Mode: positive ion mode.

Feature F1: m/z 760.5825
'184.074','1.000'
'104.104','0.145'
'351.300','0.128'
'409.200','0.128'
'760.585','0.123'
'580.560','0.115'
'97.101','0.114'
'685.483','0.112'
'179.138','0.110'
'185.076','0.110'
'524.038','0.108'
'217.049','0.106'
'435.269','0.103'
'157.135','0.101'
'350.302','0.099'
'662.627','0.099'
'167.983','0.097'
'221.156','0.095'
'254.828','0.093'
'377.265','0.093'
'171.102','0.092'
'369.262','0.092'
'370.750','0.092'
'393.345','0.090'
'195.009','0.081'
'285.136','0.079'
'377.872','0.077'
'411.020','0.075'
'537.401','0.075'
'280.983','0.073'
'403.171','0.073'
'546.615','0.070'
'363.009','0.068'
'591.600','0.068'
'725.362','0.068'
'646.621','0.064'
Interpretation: Level 3: PC 34:1 | C42H82NO8P | [M+H]+. Elutes at 480 s.
Fragment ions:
- 97.101 C7H13+
- 171.102 C9H15O3+
- 351.300 C19H44O3P+
- 369.262 C21H37O5+
- 760.585 C42H83NO8P+ (precursor)

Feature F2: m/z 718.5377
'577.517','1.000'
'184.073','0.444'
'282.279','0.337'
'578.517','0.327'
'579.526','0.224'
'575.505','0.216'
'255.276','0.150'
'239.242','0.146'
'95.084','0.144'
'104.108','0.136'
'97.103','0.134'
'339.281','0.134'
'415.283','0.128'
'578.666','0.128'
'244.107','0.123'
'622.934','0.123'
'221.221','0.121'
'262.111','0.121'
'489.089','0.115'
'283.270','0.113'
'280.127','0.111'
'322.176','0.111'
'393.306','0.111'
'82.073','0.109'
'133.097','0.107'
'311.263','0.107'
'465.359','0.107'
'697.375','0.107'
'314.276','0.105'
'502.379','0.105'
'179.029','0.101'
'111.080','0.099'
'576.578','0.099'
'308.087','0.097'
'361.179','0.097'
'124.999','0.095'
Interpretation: Ion formula C39H77NO8P+; adduct and structure open. Elutes at 511 s.
Fragment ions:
- 97.103 C7H13+
- 104.108 C5H14NO+
- 111.080 C7H11O+
- 124.999 C2H6O4P+
- 184.073 C5H15NO4P+
- 282.279 C18H36NO+
- 322.176 C14H29NO5P+
- 415.283 C19H44O7P+
- 465.359 C28H49O5+
- 575.505 C37H67O4+
- 577.517 C37H69O4+

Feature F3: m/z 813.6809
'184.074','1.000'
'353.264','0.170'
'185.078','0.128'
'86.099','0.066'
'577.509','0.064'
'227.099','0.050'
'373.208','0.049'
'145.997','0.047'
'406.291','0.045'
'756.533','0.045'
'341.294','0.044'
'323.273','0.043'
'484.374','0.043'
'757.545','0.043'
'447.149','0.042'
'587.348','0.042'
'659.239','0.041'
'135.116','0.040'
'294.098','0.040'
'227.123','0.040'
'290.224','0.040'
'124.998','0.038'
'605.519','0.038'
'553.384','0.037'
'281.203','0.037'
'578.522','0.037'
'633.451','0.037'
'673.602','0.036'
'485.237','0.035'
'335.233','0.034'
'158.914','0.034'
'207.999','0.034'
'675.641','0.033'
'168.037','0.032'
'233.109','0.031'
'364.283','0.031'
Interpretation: SM 42:2;O2, C47H93N2O6P, [M+H]+; sphingomyelin by its class-specific fragments. Elutes at 504 s.
Fragment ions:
- 135.116 C10H15+
- 484.374 C24H55NO6P+

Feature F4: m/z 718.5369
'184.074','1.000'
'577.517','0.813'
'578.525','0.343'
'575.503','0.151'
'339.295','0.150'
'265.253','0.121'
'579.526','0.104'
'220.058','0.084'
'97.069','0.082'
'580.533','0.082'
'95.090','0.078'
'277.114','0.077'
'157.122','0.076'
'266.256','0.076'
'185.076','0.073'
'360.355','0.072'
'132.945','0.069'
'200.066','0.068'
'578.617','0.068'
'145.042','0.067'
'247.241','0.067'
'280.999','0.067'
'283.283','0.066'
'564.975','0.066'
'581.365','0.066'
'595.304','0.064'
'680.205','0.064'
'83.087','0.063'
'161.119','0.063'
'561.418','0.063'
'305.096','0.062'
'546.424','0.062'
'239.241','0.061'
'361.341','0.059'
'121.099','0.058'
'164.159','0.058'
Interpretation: Ion formula C39H77NO8P+; adduct and structure open. Elutes at 544 s.
Fragment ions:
- 83.087 C6H11+
- 157.122 C9H17O2+
- 220.058 C4H15NO7P+
- 247.241 C18H31+
- 265.253 C18H33O+
- 546.424 C30H61NO5P+
- 575.503 C37H67O4+
- 577.517 C37H69O4+
- 578.525 C33H73NO4P+
- 580.533 C36H70NO4+

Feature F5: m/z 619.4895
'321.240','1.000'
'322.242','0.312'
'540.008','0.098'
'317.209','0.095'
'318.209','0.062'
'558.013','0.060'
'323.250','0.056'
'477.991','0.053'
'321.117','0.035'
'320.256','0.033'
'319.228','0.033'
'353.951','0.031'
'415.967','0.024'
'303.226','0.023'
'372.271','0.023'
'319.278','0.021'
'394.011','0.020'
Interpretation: Ion formula C36H68NaO6+; adduct and structure open. Elutes at 430 s.

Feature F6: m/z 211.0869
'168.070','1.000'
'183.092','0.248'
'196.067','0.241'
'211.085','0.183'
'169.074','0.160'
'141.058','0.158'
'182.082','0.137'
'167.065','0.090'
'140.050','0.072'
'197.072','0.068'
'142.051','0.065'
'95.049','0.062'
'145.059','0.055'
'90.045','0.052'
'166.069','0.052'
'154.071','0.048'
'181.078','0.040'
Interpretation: Level 2: Pyocyanin | C13H10N2O | [M+H]+ | Cn1c2cccc(=O)c-2nc2ccccc21 Ambiguous: 2-Methoxyphenazine (COc1ccc2nc3ccccc3nc2c1) fits too. Elutes at 49 s.
Fragment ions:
- 140.050 C10H6N+ (C3H5NO lost)
- 183.092 C12H11N2+ (CO lost)
- 211.085 C13H11N2O+ (precursor)

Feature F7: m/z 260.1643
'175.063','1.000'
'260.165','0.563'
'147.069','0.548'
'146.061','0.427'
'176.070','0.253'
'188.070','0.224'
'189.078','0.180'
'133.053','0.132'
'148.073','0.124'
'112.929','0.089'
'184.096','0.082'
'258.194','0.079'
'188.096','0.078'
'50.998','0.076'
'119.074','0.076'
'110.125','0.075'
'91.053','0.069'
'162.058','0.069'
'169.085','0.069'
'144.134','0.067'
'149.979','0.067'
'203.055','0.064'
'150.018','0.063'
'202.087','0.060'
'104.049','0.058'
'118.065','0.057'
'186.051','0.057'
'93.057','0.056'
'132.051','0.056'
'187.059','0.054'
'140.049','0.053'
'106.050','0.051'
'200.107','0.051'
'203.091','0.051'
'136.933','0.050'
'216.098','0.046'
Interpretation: Tentative: 2-heptyl-3-hydroxy-4(1H)-Quinolone (C16H21NO2, [M+H]+), CCCCCCCc1[nH]c2ccccc2c(=O)c1O, or a close isomer. Elutes at 458 s.
Fragment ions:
- 104.049 C7H6N+
- 118.065 C8H8N+
- 146.061 C9H8NO+
- 176.070 C10H10NO2+ (C6H12 lost)
- 188.070 C11H10NO2+ (C5H12 lost)
- 200.107 C13H14NO+ (C3H8O lost)
- 202.087 C12H12NO2+ (C4H10 lost)
- 260.165 C16H22NO2+ (precursor)

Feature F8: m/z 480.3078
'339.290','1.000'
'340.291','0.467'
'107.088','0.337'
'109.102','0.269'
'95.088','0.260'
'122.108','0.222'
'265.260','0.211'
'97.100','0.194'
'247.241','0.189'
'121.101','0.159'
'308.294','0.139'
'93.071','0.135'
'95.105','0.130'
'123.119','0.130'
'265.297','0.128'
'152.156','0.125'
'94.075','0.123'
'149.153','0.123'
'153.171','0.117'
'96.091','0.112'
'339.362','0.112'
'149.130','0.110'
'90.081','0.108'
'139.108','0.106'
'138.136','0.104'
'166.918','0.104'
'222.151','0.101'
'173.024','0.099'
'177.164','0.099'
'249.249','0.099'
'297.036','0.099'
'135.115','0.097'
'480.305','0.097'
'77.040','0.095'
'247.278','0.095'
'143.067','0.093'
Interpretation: Fragments are those of a lysophosphatidylethanolamine. Mass fits LPE 18:1, C23H46NO7P, as [M+H]+. Elutes at 405 s.
Fragment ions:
- 93.071 C7H9+
- 97.100 C7H13+
- 109.102 C8H13+
- 121.101 C9H13+
- 177.164 C13H21+
- 222.151 C13H20NO2+
- 247.241 C18H31+
- 308.294 C20H38NO+
- 339.290 C21H39O3+
- 480.305 C23H47NO7P+ (precursor)

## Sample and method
Study organism: Homo sapiens
Instrument: maXis
Preparation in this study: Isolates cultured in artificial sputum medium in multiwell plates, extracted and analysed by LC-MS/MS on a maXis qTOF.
Medium: artificial sputum medium
Material: culture
Dataset: CF Strains ASM Media
